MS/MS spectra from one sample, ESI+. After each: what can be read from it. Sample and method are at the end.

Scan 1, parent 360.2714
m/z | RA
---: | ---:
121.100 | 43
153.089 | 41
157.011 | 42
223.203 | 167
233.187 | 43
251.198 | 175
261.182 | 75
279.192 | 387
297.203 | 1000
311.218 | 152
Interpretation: C19H38NO5+; most likely C19H34O5 as [M+NH4]+. No structure assigned. Retention 603 s.
Fragment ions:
311.218 C18H31O4+ (loss of CH7NO)
297.203 C17H29O4+ (loss of C2H9NO)
279.192 C17H27O3+ (loss of C2H11NO2)
261.182 C17H25O2+ (loss of C2H13NO3)
251.198 C16H27O2+ (loss of C3H11NO3)
233.187 C16H25O+ (loss of C3H13NO4)
223.203 C15H27O+ (loss of C4H11NO4)
153.089 C9H13O2+
121.100 C9H13+

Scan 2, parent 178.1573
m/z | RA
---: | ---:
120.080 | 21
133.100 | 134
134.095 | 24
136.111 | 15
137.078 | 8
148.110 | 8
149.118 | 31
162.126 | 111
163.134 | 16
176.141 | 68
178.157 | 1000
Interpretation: C12H20N+; most likely C12H19N as [M+H]+. No structure assigned. Class: Benzene and substituted derivatives. Retention 607 s.
Structure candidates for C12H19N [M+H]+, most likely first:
2,6-Diisopropylaniline, CC(C)c1cccc(C(C)C)c1N: 31%
other: 69%
Fragment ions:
178.157 C12H20N+ precursor
163.134 C11H17N+•
162.126 C11H16N+ (loss of CH4)
149.118 C10H15N+•
148.110 C10H14N+ (loss of C2H6)
136.111 C9H14N+ (loss of C3H6)
134.095 C9H12N+ (loss of C3H8)
133.100 C10H13+ (loss of C2H7N)
120.080 C8H10N+ (loss of C4H10)

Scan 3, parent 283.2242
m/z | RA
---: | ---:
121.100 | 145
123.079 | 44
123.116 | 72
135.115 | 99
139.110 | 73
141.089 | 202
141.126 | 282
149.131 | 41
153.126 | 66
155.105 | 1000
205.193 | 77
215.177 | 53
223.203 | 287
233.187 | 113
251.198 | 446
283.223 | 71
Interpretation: The ion is C17H31O3+. Retention 608 s.
Fragment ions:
283.223 C17H31O3+ precursor
251.198 C16H27O2+ (loss of CH4O)
233.187 C16H25O+ (loss of CH6O2)
223.203 C15H27O+ (loss of C2H4O2)
215.177 C16H23+ (loss of CH8O3)
205.193 C15H25+ (loss of C2H6O3)
155.105 C9H15O2+ (loss of C8H16O)
153.126 C10H17O+ (loss of C7H14O2)
149.131 C11H17+ (loss of C6H14O3)
141.126 C9H17O+ (loss of C8H14O2)
141.089 C8H13O2+ (loss of C9H18O)
139.110 C9H15O+ (loss of C8H16O2)
135.115 C10H15+ (loss of C7H16O3)
123.116 C9H15+ (loss of C8H16O3)
123.079 C8H11O+ (loss of C9H20O2)
121.100 C9H13+ (loss of C8H18O3)

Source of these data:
Listed for the study as a whole: Synechococcus, environmental samples
MS platform: Orbitrap Fusion
Preparation in this study: Solid-phase extraction (PPL) of marine DOM; LC-MS/MS in positive mode on an Orbitrap Fusion.
Study design: Interlaboratory comparison of LC-MS analysis of marine dissolved organic matter and algal extracts. Samples include an algal extract, a marine DOM sample and dilutions of the algal extract in the marine DOM matrix, measured in positive mode.
Sample metadata: method: positive mode MS2, Orbitrap Fusion; material: algal extract diluted in marine DOM
Project: DOM Interlab-LCMS 2021 - lab20
